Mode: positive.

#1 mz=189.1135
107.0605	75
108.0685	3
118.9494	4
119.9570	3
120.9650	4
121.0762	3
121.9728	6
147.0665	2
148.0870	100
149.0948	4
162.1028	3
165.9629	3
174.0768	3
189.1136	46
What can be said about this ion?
Composition C10H13N4+; not identified further. Elutes at 773 s.
Peak assignments: 107.0605 C6H7N2+ loss of C4H6N2 | 148.0870 C8H10N3+ loss of C2H3N | 189.1136 C10H13N4+ (precursor)

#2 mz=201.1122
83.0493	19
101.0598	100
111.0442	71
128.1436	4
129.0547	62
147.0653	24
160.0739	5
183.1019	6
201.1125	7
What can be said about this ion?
Composition C10H17O4+; not identified further. May be an in-source fragment. Elutes at 773 s.
Peak assignments: 83.0493 C5H7O+ | 101.0598 C5H9O2+ | 111.0442 C6H7O2+ loss of C4H10O2 | 183.1019 C10H15O3+ loss of H2O | 201.1125 C10H17O4+ (precursor)

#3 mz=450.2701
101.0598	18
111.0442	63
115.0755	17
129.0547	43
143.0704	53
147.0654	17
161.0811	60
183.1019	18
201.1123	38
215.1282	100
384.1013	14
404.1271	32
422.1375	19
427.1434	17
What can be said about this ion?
Ion C21H40NO9+, likely [M+NH4]+ of C21H36O9; structure open. Elutes at 789 s.
Peak assignments: 101.0598 C5H9O2+ | 111.0442 C6H7O2+ | 115.0755 C6H11O2+ | 143.0704 C7H11O3+ | 161.0811 C7H13O4+ | 183.1019 C10H15O3+ | 201.1123 C10H17O4+ | 215.1282 C11H19O4+

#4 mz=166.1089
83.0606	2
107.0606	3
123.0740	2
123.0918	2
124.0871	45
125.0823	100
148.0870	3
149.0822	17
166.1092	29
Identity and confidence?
Composition C7H12N5+; not identified further. Elutes at 781 s.
Peak assignments: 124.0871 C6H10N3+ loss of CH2N2 | 125.0823 C5H9N4+ loss of C2H3N | 149.0822 C7H9N4+ loss of NH3 | 166.1092 C7H12N5+ (precursor)

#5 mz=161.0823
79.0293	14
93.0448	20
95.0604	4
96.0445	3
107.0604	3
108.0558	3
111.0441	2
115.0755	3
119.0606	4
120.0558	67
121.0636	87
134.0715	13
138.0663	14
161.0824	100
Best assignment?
Composition C8H9N4+; not identified further. Elutes at 775 s.
Peak assignments: 79.0293 C4H3N2+ loss of C4H6N2 | 93.0448 C5H5N2+ loss of C3H4N2 | 95.0604 C5H7N2+ loss of C3H2N2 | 119.0606 C7H7N2+ loss of CH2N2 | 120.0558 C6H6N3+ loss of C2H3N | 121.0636 C6H7N3+• | 134.0715 C7H8N3+ loss of HCN | 161.0824 C8H9N4+ (precursor)

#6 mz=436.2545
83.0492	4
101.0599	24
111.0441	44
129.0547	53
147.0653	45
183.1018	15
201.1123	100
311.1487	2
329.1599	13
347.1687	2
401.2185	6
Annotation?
[M+NH4]+ of C20H34O9: (AA-BD)2 linear, O=C(O)CCCCC(=O)OCCCCOC(=O)CCCCC(=O)OCCCCO, or an isomer much like it. Likely class: Hydroxy acids and derivatives. Elutes at 789 s.
Peak assignments: 83.0492 C5H7O+ | 101.0599 C5H9O2+ | 111.0441 C6H7O2+ | 183.1018 C10H15O3+ | 201.1123 C10H17O4+ | 401.2185 C20H33O8+ loss of H2O + NH3
Possible structures for C20H34O9 [M+NH4]+ (probability): 41% (AA-BD)2 linear, O=C(O)CCCCC(=O)OCCCCOC(=O)CCCCC(=O)OCCCCO | 59% none of these

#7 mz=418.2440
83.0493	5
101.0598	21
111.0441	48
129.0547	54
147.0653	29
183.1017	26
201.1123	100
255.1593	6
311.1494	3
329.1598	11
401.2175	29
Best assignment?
C20H32O8, [M+NH4]+: (AA-BD)2 cylic or an isomer (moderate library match). O1CCCCOC(=O)CCCCC(=O)OCCCCOC(=O)CCCCC1=O. Elutes at 783 s.
Peak assignments: 83.0493 C5H7O+ | 101.0598 C5H9O2+ | 111.0441 C6H7O2+ | 183.1017 C10H15O3+ | 201.1123 C10H17O4+ | 255.1593 C14H23O4+ | 401.2175 C20H33O8+ loss of NH3

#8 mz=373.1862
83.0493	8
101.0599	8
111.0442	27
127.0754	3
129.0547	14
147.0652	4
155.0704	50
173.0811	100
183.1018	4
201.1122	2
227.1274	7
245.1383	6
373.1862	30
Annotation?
Composition C18H29O8+; not identified further. Elutes at 782 s.
Peak assignments: 83.0493 C5H7O+ | 101.0599 C5H9O2+ | 111.0442 C6H7O2+ | 155.0704 C8H11O3+ | 173.0811 C8H13O4+ | 227.1274 C12H19O4+ | 245.1383 C12H21O5+ | 373.1862 C18H29O8+ (precursor)

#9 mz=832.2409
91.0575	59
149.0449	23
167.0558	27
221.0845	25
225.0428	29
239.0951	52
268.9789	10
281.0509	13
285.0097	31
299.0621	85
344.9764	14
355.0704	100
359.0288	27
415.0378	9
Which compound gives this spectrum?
No annotation. Elutes at 772 s.

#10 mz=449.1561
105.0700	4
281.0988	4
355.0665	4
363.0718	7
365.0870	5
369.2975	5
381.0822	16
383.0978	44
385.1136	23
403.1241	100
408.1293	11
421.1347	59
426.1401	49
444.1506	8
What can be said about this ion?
Not annotated. Elutes at 787 s.

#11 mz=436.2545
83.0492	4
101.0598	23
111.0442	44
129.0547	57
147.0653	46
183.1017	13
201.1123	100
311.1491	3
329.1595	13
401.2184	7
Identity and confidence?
[M+NH4]+ of C20H34O9: (AA-BD)2 linear, O=C(O)CCCCC(=O)OCCCCOC(=O)CCCCC(=O)OCCCCO, or an isomer much like it. Likely class: Hydroxy acids and derivatives. Elutes at 780 s.
Peak assignments: 83.0492 C5H7O+ | 101.0598 C5H9O2+ | 111.0442 C6H7O2+ | 183.1017 C10H15O3+ | 201.1123 C10H17O4+ | 401.2184 C20H33O8+ loss of H2O + NH3
Possible structures for C20H34O9 [M+NH4]+ (probability): 41% (AA-BD)2 linear, O=C(O)CCCCC(=O)OCCCCOC(=O)CCCCC(=O)OCCCCO | 59% none of these

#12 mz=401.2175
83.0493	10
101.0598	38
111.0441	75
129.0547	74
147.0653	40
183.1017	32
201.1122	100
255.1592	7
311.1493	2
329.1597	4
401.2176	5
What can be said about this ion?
Composition C20H33O8+; not identified further. Likely class: Carboxylic acids and derivatives. Elutes at 782 s.
Peak assignments: 83.0493 C5H7O+ | 101.0598 C5H9O2+ | 111.0441 C6H7O2+ | 183.1017 C10H15O3+ | 201.1122 C10H17O4+ | 255.1592 C14H23O4+ | 401.2176 C20H33O8+ (precursor)

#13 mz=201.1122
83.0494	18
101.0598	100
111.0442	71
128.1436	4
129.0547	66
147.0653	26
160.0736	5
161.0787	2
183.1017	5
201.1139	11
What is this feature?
Composition C10H17O4+; not identified further. May be an in-source fragment. Elutes at 779 s.
Peak assignments: 83.0494 C5H7O+ | 101.0598 C5H9O2+ | 111.0442 C6H7O2+ loss of C4H10O2 | 183.1017 C10H15O3+ loss of H2O | 201.1139 C10H17O4+ (precursor)

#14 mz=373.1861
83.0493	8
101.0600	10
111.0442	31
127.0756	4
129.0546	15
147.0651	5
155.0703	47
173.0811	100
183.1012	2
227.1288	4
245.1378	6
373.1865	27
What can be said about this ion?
Composition C18H29O8+; not identified further. Elutes at 773 s.
Peak assignments: 83.0493 C5H7O+ | 101.0600 C5H9O2+ | 111.0442 C6H7O2+ | 155.0703 C8H11O3+ | 173.0811 C8H13O4+ | 227.1288 C12H19O4+ | 245.1378 C12H21O5+ | 373.1865 C18H29O8+ (precursor)

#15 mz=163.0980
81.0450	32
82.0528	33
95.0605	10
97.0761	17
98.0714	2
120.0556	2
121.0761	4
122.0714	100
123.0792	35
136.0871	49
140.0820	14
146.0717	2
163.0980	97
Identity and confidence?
Composition C8H11N4+; not identified further. Elutes at 778 s.
Peak assignments: 81.0450 C4H5N2+ loss of C4H6N2 | 95.0605 C5H7N2+ loss of C3H4N2 | 97.0761 C5H9N2+ loss of C3H2N2 | 121.0761 C7H9N2+ loss of CH2N2 | 122.0714 C6H8N3+ loss of C2H3N | 123.0792 C6H9N3+• | 136.0871 C7H10N3+ loss of HCN | 163.0980 C8H11N4+ (precursor)

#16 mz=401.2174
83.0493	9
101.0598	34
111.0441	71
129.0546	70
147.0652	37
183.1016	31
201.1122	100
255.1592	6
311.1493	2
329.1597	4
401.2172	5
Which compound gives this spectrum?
Composition C20H33O8+; not identified further. Likely class: Carboxylic acids and derivatives. Elutes at 776 s.
Peak assignments: 83.0493 C5H7O+ | 101.0598 C5H9O2+ | 111.0441 C6H7O2+ | 183.1016 C10H15O3+ | 201.1122 C10H17O4+ | 255.1592 C14H23O4+ | 401.2172 C20H33O8+ (precursor)

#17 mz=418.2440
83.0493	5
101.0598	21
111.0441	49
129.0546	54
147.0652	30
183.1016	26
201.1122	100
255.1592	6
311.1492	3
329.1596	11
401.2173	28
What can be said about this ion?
Level 3: C20H32O8 | [M+NH4]+ | (AA-BD)2 cylic or isomer | O=C1CCCCC(=O)OCCCCOC(=O)CCCCC(=O)OCCCCO1. Elutes at 777 s.
Peak assignments: 83.0493 C5H7O+ | 101.0598 C5H9O2+ | 111.0441 C6H7O2+ | 183.1016 C10H15O3+ | 201.1122 C10H17O4+ | 255.1592 C14H23O4+ | 401.2173 C20H33O8+ loss of NH3

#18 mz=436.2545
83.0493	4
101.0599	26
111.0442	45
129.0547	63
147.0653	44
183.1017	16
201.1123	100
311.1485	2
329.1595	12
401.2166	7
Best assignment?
[M+NH4]+ of C20H34O9: (AA-BD)2 linear, O=C(O)CCCCC(=O)OCCCCOC(=O)CCCCC(=O)OCCCCO, or an isomer much like it. Likely class: Hydroxy acids and derivatives. Elutes at 774 s.
Peak assignments: 83.0493 C5H7O+ | 101.0599 C5H9O2+ | 111.0442 C6H7O2+ | 183.1017 C10H15O3+ | 201.1123 C10H17O4+ | 401.2166 C20H33O8+ loss of H2O + NH3
Possible structures for C20H34O9 [M+NH4]+ (probability): 41% (AA-BD)2 linear, O=C(O)CCCCC(=O)OCCCCOC(=O)CCCCC(=O)OCCCCO | 59% none of these

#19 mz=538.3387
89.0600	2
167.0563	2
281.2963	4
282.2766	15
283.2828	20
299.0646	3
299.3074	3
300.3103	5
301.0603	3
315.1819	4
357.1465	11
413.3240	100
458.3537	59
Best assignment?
Unknown. Elutes at 786 s.

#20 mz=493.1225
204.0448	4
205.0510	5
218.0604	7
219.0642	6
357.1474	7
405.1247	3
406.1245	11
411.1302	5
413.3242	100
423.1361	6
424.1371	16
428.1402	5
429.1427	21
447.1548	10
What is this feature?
No annotation. Elutes at 787 s.

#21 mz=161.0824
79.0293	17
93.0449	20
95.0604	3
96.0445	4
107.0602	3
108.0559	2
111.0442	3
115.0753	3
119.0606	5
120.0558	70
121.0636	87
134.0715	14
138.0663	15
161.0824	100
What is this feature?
Composition C8H9N4+; not identified further. Elutes at 781 s.
Peak assignments: 79.0293 C4H3N2+ loss of C4H6N2 | 93.0449 C5H5N2+ loss of C3H4N2 | 119.0606 C7H7N2+ loss of CH2N2 | 120.0558 C6H6N3+ loss of C2H3N | 121.0636 C6H7N3+• | 134.0715 C7H8N3+ loss of HCN | 161.0824 C8H9N4+ (precursor)

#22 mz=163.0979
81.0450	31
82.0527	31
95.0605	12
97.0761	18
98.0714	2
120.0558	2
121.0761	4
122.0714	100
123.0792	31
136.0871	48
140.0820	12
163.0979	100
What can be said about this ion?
Composition C8H11N4+; not identified further. Elutes at 772 s.
Peak assignments: 81.0450 C4H5N2+ loss of C4H6N2 | 95.0605 C5H7N2+ loss of C3H4N2 | 97.0761 C5H9N2+ loss of C3H2N2 | 121.0761 C7H9N2+ loss of CH2N2 | 122.0714 C6H8N3+ loss of C2H3N | 123.0792 C6H9N3+• | 136.0871 C7H10N3+ loss of HCN | 163.0979 C8H11N4+ (precursor)

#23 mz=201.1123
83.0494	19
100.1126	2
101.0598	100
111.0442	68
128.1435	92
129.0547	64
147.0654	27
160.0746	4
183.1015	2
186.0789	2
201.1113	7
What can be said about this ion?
Composition C10H17O4+; not identified further. May be an in-source fragment. Elutes at 785 s.
Peak assignments: 83.0494 C5H7O+ | 101.0598 C5H9O2+ | 111.0442 C6H7O2+ loss of C4H10O2 | 201.1113 C10H17O4+ (precursor)

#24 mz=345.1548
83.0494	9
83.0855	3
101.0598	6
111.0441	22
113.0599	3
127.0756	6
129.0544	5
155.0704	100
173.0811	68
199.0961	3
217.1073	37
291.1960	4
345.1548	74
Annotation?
Composition C16H25O8+; not identified further. Elutes at 777 s.
Peak assignments: 83.0494 C5H7O+ | 101.0598 C5H9O2+ | 111.0441 C6H7O2+ | 127.0756 C7H11O2+ | 155.0704 C8H11O3+ | 173.0811 C8H13O4+ | 217.1073 C10H17O5+ | 345.1548 C16H25O8+ (precursor)

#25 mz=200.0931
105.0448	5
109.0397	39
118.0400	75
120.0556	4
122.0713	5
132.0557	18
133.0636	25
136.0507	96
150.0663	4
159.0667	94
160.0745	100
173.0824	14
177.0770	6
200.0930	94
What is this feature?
Composition C10H10N5+; not identified further. Elutes at 770 s.
Peak assignments: 105.0448 C6H5N2+ loss of C4H5N3 | 118.0400 C6H4N3+ loss of C4H6N2 | 120.0556 C6H6N3+ loss of C4H4N2 | 122.0713 C6H8N3+ loss of C4H2N2 | 132.0557 C7H6N3+ loss of C3H4N2 | 133.0636 C7H7N3+• | 159.0667 C8H7N4+ loss of C2H3N | 160.0745 C8H8N4+• | 173.0824 C9H9N4+ loss of HCN | 200.0930 C10H10N5+ (precursor)

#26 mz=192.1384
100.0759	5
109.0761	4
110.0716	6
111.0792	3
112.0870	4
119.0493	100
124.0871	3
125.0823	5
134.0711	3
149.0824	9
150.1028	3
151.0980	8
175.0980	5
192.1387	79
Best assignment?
Composition C12H18NO+; not identified further. Likely class: Benzene and substituted derivatives. Elutes at 780 s.
Peak assignments: 100.0759 C5H10NO+ loss of C7H8 | 119.0493 C8H7O+ loss of C4H11N | 192.1387 C12H18NO+ (precursor)

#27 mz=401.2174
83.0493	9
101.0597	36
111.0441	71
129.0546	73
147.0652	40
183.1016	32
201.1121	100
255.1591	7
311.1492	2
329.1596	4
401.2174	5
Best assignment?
Composition C20H33O8+; not identified further. Likely class: Carboxylic acids and derivatives. Elutes at 770 s.
Peak assignments: 83.0493 C5H7O+ | 101.0597 C5H9O2+ | 111.0441 C6H7O2+ | 183.1016 C10H15O3+ | 201.1121 C10H17O4+ | 255.1591 C14H23O4+ | 401.2174 C20H33O8+ (precursor)

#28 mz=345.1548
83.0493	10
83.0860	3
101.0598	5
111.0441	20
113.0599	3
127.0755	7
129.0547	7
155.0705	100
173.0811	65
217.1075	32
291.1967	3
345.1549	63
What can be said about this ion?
Composition C16H25O8+; not identified further. Elutes at 783 s.
Peak assignments: 83.0493 C5H7O+ | 101.0598 C5H9O2+ | 111.0441 C6H7O2+ | 127.0755 C7H11O2+ | 155.0705 C8H11O3+ | 173.0811 C8H13O4+ | 217.1075 C10H17O5+ | 345.1549 C16H25O8+ (precursor)

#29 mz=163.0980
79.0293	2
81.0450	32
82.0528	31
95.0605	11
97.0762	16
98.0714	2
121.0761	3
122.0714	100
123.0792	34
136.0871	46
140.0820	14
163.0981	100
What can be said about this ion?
Composition C8H11N4+; not identified further. Elutes at 785 s.
Peak assignments: 81.0450 C4H5N2+ loss of C4H6N2 | 95.0605 C5H7N2+ loss of C3H4N2 | 97.0762 C5H9N2+ loss of C3H2N2 | 122.0714 C6H8N3+ loss of C2H3N | 123.0792 C6H9N3+• | 136.0871 C7H10N3+ loss of HCN | 163.0981 C8H11N4+ (precursor)

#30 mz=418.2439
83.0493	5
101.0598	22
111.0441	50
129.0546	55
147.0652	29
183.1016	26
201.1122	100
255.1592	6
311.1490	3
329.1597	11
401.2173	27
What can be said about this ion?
Tentative: (AA-BD)2 cylic (C20H32O8, [M+NH4]+), O=C1CCCCC(=O)OCCCCOC(=O)CCCCC(=O)OCCCCO1, or a close isomer. Elutes at 771 s.
Peak assignments: 83.0493 C5H7O+ | 101.0598 C5H9O2+ | 111.0441 C6H7O2+ | 183.1016 C10H15O3+ | 201.1122 C10H17O4+ | 255.1592 C14H23O4+ | 401.2173 C20H33O8+ loss of NH3

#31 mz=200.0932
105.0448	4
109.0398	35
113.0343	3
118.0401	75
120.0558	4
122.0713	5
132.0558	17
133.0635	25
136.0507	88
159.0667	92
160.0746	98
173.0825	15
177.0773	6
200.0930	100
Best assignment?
Composition C10H10N5+; not identified further. Elutes at 778 s.
Peak assignments: 105.0448 C6H5N2+ loss of C4H5N3 | 118.0401 C6H4N3+ loss of C4H6N2 | 120.0558 C6H6N3+ loss of C4H4N2 | 122.0713 C6H8N3+ loss of C4H2N2 | 132.0558 C7H6N3+ loss of C3H4N2 | 133.0635 C7H7N3+• | 159.0667 C8H7N4+ loss of C2H3N | 160.0746 C8H8N4+• | 173.0825 C9H9N4+ loss of HCN | 200.0930 C10H10N5+ (precursor)

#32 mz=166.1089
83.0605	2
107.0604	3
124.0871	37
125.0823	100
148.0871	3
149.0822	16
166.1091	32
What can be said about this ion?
Composition C7H12N5+; not identified further. Elutes at 774 s.
Peak assignments: 124.0871 C6H10N3+ loss of CH2N2 | 125.0823 C5H9N4+ loss of C2H3N | 149.0822 C7H9N4+ loss of NH3 | 166.1091 C7H12N5+ (precursor)

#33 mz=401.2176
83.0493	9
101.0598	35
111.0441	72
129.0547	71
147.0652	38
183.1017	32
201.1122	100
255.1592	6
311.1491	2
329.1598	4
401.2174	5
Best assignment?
Composition C20H33O8+; not identified further. Likely class: Carboxylic acids and derivatives. Elutes at 788 s.
Peak assignments: 83.0493 C5H7O+ | 101.0598 C5H9O2+ | 111.0441 C6H7O2+ | 183.1017 C10H15O3+ | 201.1122 C10H17O4+ | 255.1592 C14H23O4+ | 401.2174 C20H33O8+ (precursor)

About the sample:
Source given for the study: environmental samples
Mass spectrometer: Q Exactive
Study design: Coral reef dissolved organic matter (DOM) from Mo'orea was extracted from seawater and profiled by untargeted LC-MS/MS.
Material: seawater DOM (PPL extract)
Method: Q Exactive LC-MS/MS, PPL extract
Setting: coral reef, Mo'orea
Project: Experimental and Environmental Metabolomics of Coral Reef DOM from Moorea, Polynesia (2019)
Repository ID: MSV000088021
